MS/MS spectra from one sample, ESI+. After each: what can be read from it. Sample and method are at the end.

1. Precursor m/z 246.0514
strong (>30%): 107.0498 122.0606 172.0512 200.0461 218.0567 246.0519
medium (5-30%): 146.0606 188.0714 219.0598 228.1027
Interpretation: C11H8N3O4+; most likely C11H7N3O4 as [M+H]+. No structure assigned. RT = 4.8 min.
Candidates for C11H7N3O4 [M+H]+, with the chance of each: O=C(O)c1cc(=O)n2[nH]c(-c3ccco3)cc2n1 (0.12) | something else (0.88)
Peak assignments: 246.0519: C11H8N3O4+ (precursor) | 218.0567: C10H8N3O3+ | 200.0461: C10H6N3O2+ | 172.0512: C9H6N3O+ | 146.0606: C9H8NO+

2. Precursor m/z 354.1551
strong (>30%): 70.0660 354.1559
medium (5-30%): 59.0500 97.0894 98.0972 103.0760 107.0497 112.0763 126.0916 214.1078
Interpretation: Composition C17H24NO7+; not identified further. RT = 4.8 min.
Peak assignments: 354.1559: C17H24NO7+ (precursor) | 214.1078: C10H16NO4+ | 126.0916: C7H12NO+ | 112.0763: C6H10NO+ | 107.0497: C7H7O+ | 103.0760: C5H11O2+ | 98.0972: C6H12N+ | 70.0660: C4H8N+ | 59.0500: C3H7O+

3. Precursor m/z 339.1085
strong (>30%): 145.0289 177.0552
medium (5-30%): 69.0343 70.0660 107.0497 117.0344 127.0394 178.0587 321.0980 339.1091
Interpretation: Composition C16H19O8+; not identified further. RT = 4.8 min.
Peak assignments: 339.1091: C16H19O8+ (precursor) | 321.0980: C16H17O7+ | 177.0552: C10H9O3+ | 145.0289: C9H5O2+ | 127.0394: C6H7O3+ | 117.0344: C8H5O+ | 107.0497: C7H7O+ | 69.0343: C4H5O+

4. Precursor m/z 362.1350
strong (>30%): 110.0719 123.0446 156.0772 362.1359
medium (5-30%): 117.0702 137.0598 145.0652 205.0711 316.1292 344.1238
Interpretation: C17H20N3O6+; most likely C17H19N3O6 as [M+H]+. No structure assigned. Likely class: Carboxylic acids and derivatives. RT = 4.8 min.
Peak assignments: 362.1359: C17H20N3O6+ (precursor) | 205.0711: C8H13O6+ | 156.0772: C6H10N3O2+ | 145.0652: C10H9O+ | 137.0598: C8H9O2+ | 123.0446: C7H7O2+ | 117.0702: C9H9+ | 110.0719: C5H8N3+

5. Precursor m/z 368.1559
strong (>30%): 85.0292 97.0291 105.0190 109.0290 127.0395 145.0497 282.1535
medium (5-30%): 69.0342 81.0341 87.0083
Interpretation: C14H26NO10+; most likely C14H22O10 as [M+NH4]+. No structure assigned. RT = 4.8 min.
Peak assignments: 145.0497: C6H9O4+ | 127.0395: C6H7O3+ | 109.0290: C6H5O2+ | 105.0190: C3H5O4+ | 97.0291: C5H5O2+ | 87.0083: C3H3O3+ | 85.0292: C4H5O2+ | 81.0341: C5H5O+ | 69.0342: C4H5O+

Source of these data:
Organism or sample type: Cyrtopodium glutiniferum
MS platform: Q Exactive Plus
Preparation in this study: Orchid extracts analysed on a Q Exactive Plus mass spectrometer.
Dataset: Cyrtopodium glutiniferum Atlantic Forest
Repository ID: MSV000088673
